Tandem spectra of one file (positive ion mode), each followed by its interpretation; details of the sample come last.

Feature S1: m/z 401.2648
[114.0910, 32] = C6H12NO+, [146.1172, 6] = C7H16NO2+, [242.1746, 100] = C13H24NO3+, [259.2013, 12] = C13H27N2O3+, [313.1434, 5], [341.1411, 7], [355.1532, 8], [369.2370, 7] = C19H33N2O5+, [383.1461, 8], [383.1906, 7]
Best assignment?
Likely formula C20H36N2O6 ([M+H]+, ion C20H37N2O6+). Likely class: Fatty Acyls. (p = 0.96). Eluted at 339 s.

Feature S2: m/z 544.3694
[89.0592, 57] = C4H9O2+, [97.1007, 32] = C7H13+, [107.0846, 8] = C8H11+, [125.0955, 100] = C8H13O+, [133.0855, 67] = C6H13O3+, [143.1063, 13] = C8H15O2+, [157.1217, 40] = C9H17O2+, [169.1217, 73] = C10H17O2+, [177.1113, 15] = C8H17O4+, [231.1576, 11] = C12H23O4+
Best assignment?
Likely formula C25H50O11 ([M+NH4]+, ion C25H54NO11+). (p = 0.99). Eluted at 416 s.
Ranked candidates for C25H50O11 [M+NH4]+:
- COC(=O)CCCCCCCOCCOCCOCCOCCOCCOCCOCCOCCO (in silico) 0.13
- not listed 0.87

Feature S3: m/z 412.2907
[89.0591, 37] = C4H9O2+, [97.1006, 25] = C7H13+, [125.0955, 91] = C8H13O+, [133.0854, 49] = C6H13O3+, [157.1215, 38] = C9H17O2+, [169.1215, 100] = C10H17O2+, [187.1326, 18] = C10H19O3+, [231.1577, 22], [363.2382, 19], [412.2886, 47] = precursor
Annotation?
Likely formula C19H38O8 ([M+NH4]+, ion C19H42NO8+). (p = 0.96). Eluted at 400 s.

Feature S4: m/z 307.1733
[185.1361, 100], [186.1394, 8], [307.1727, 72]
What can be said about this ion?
No confident match or formula. Eluted at 252 s.

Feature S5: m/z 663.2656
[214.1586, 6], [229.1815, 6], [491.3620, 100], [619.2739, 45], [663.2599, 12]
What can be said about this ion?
No annotation. Eluted at 418 s.

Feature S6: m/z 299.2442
[152.1431, 3] = C10H18N+, [170.1537, 5] = C10H20NO+, [184.1442, 4] = C9H18N3O+, [212.1755, 14] = C11H22N3O+, [239.2115, 10] = C14H27N2O+, [240.1955, 15] = C14H26NO2+, [264.2067, 3] = C15H26N3O+, [265.1899, 3], [282.2172, 16] = C15H28N3O2+, [299.2436, 100] = precursor
What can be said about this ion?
Likely formula C15H30N4O2 ([M+H]+, ion C15H31N4O2+). (p = 0.96). Eluted at 291 s.

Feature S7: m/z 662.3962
[89.0592, 22] = C4H9O2+, [133.0854, 25] = C6H13O3+, [143.0703, 5] = C7H11O3+, [169.0853, 17] = C9H13O3+, [177.1113, 5] = C8H17O4+, [187.0960, 100] = C9H15O4+, [201.1122, 5] = C10H17O4+, [231.1221, 30] = C11H19O5+, [275.1483, 26] = C13H23O6+, [319.1737, 8] = C15H27O7+
Identity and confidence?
Likely formula C29H56O15 ([M+NH4]+, ion C29H60NO15+). (p = 0.92). Eluted at 319 s.
Ranked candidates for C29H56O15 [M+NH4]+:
- O=C(O)CCCCCC(=O)OCCOCCOCCOCCOCCOCCOCCOCCOCCOCCOCCO (in silico) 0.06
- O=C(CCCCCC(=O)OCCOCCOCCOCCOCCOCCO)OCCOCCOCCOCCOCCO (in silico) 0.04
- not listed 0.90

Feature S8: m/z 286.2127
[72.0554, 2], [135.1167, 2] = C10H15+, [152.1432, 4] = C10H18N+, [153.1273, 11] = C10H17O+, [170.1539, 2] = C10H20NO+, [212.1756, 16] = C11H22N3O+, [213.1786, 2], [226.1800, 13] = C13H24NO2+, [227.1836, 2], [286.2123, 100] = precursor
What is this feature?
Ion formula probably C14H28N3O3+. (p = 0.80). Eluted at 353 s.

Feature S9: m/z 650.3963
[87.0437, 24] = C4H7O2+, [89.0593, 79] = C4H9O2+, [103.0385, 100] = C4H7O3+, [107.0699, 11] = C4H11O3+, [131.0703, 15] = C6H11O3+, [133.0856, 93] = C6H13O3+, [147.0647, 16] = C6H11O4+, [163.0965, 8] = C7H15O4+, [175.0961, 9] = C8H15O4+, [177.1117, 20] = C8H17O4+
What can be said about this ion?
Likely formula C28H56O15 ([M+NH4]+, ion C28H60NO15+). (p = 0.97). Eluted at 254 s.
Ranked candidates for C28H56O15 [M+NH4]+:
- CCOC(=O)COCCOCCOCCOCCOCCOCCOCCOCCOCCOCCOCCOCCO (in silico) 0.06
- COC(=O)CCOCCOCCOCCOCCOCCOCCOCCOCCOCCOCCOCCOCCO 0.04
- not listed 0.90

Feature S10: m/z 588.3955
[89.0593, 33] = C4H9O2+, [121.1007, 12] = C9H13+, [133.0855, 34] = C6H13O3+, [139.1113, 54] = C9H15O+, [183.1375, 100] = C11H19O2+, [184.0723, 13] = C9H12O4+•, [201.1484, 15] = C11H21O3+, [245.1740, 13] = C13H25O4+, [289.1984, 10], [490.3506, 12]
Annotation?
Likely formula C27H54O12 ([M+NH4]+, ion C27H58NO12+). (p = 0.95). Eluted at 381 s.

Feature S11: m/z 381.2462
[121.1009, 7] = C9H13+, [139.1114, 6] = C9H15O+, [161.1322, 5] = C12H17+, [177.1271, 16] = C12H17O+, [187.1478, 5] = C14H19+, [191.1428, 4] = C13H19O+, [197.1534, 5] = C12H21O2+, [205.1583, 8] = C14H21O+, [315.2314, 8] = C21H31O2+, [381.2449, 100] = precursor
What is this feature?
The ion is best explained as C22H37O3S+. Eluted at 414 s.

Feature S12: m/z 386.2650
[114.0910, 74] = C6H12NO+, [131.1175, 7] = C6H15N2O+, [223.1443, 6], [226.1913, 6] = C12H24N3O+, [227.1749, 100] = C12H23N2O2+, [244.2008, 11] = C12H26N3O2+, [351.1433, 8], [354.1148, 6], [354.2376, 16] = C18H32N3O4+, [368.1668, 7]
What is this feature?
Likely formula C19H35N3O5 ([M+H]+, ion C19H36N3O5+). (p = 0.95). Eluted at 243 s.

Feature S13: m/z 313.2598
[152.1431, 2] = C10H18N+, [170.1536, 3] = C10H20NO+, [198.1597, 2] = C10H20N3O+, [212.1754, 14] = C11H22N3O+, [253.2270, 6] = C15H29N2O+, [254.2109, 8] = C15H28NO2+, [278.2223, 2] = C16H28N3O+, [279.2055, 2], [296.2327, 14] = C16H30N3O2+, [313.2592, 100] = precursor
Which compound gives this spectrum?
Likely formula C16H32N4O2 ([M+H]+, ion C16H33N4O2+). (p = 0.93). Eluted at 321 s.

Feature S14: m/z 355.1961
[59.0488, 5] = C3H7O+, [89.0593, 26] = C4H9O2+, [117.0543, 100] = C5H9O3+, [133.0856, 19] = C6H13O3+, [161.0802, 6] = C7H13O4+, [281.1167, 5], [295.1287, 4], [309.1492, 7], [323.1230, 9], [337.1389, 12]
What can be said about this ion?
Likely formula C15H30O9 ([M+H]+, ion C15H31O9+). (p = 0.95). Eluted at 222 s.
Ranked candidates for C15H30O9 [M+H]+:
- COC(=O)COCCOCCOCCOCCOCCOCCO 0.38
- O=C(O)CCOCCOCCOCCOCCOCCOCCO 0.13
- not listed 0.49

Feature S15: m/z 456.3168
[89.0593, 20] = C4H9O2+, [121.1007, 8] = C9H13+, [133.0856, 20] = C6H13O3+, [139.1114, 43] = C9H15O+, [157.1218, 8] = C9H17O2+, [183.1376, 100] = C11H19O2+, [201.1483, 18] = C11H21O3+, [245.1742, 19] = C13H25O4+, [289.1996, 7], [456.3212, 7]
What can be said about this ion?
Likely formula C21H42O9 ([M+NH4]+, ion C21H46NO9+). (p = 0.98). Eluted at 365 s.
Ranked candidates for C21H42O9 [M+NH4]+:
- O=C(CCCCCCCCO)OCCOCCOCCOCCOCCOCCO (in silico) 0.07
- O=C(O)CCCCCCCCOCCOCCOCCOCCOCCOCCO (in silico) 0.03
- not listed 0.90

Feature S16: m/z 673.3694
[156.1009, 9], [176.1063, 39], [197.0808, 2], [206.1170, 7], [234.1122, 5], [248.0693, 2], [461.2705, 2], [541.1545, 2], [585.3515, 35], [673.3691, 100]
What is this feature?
Unknown. Eluted at 355 s.

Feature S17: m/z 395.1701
[169.0854, 10] = C9H13O3+, [201.1117, 100] = C10H17O4+, [215.1269, 19] = C11H19O4+, [299.1259, 7] = C18H19O4+, [317.1371, 10] = C18H21O5+, [331.1529, 7] = C19H23O5+, [349.1668, 6], [363.1479, 12], [377.1575, 9] = C20H25O7+, [395.1685, 65] = precursor
What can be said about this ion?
Likely formula C20H26O8 ([M+H]+, ion C20H27O8+). (p = 0.90). Eluted at 336 s.

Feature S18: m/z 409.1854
[125.0956, 32] = C8H13O+, [143.1169, 14], [313.1433, 13], [317.1375, 15] = C18H21O5+, [331.1530, 19] = C19H23O5+, [359.1463, 13], [365.1550, 12], [377.1186, 14], [391.1767, 16], [409.1912, 100]
Which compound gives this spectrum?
Ion formula C21H29O8+; adduct and structure open. (p = 0.94). Eluted at 369 s.

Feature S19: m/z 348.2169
[229.1427, 14] = C12H21O4+, [272.2013, 1], [302.2092, 1], [330.1693, 1], [330.2058, 1] = C20H28NO3+, [348.2154, 100] = precursor
What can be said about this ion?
Ion formula C20H30NO4+; adduct and structure open. (p = 1.00). Eluted at 246 s.

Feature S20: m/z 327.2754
[152.1432, 3] = C10H18N+, [170.1537, 6] = C10H20NO+, [212.1755, 22] = C11H22N3O+, [267.2429, 9] = C16H31N2O+, [268.2262, 11] = C16H30NO2+, [292.2380, 2] = C17H30N3O+, [293.2204, 2], [310.2484, 17] = C17H32N3O2+, [311.2518, 3], [327.2749, 100] = precursor
What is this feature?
Likely formula C17H34N4O2 ([M+H]+, ion C17H35N4O2+). (p = 0.96). Eluted at 361 s.

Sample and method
Source given for the study: environmental samples
Acquired on: LTQ Orbitrap Elite
Material: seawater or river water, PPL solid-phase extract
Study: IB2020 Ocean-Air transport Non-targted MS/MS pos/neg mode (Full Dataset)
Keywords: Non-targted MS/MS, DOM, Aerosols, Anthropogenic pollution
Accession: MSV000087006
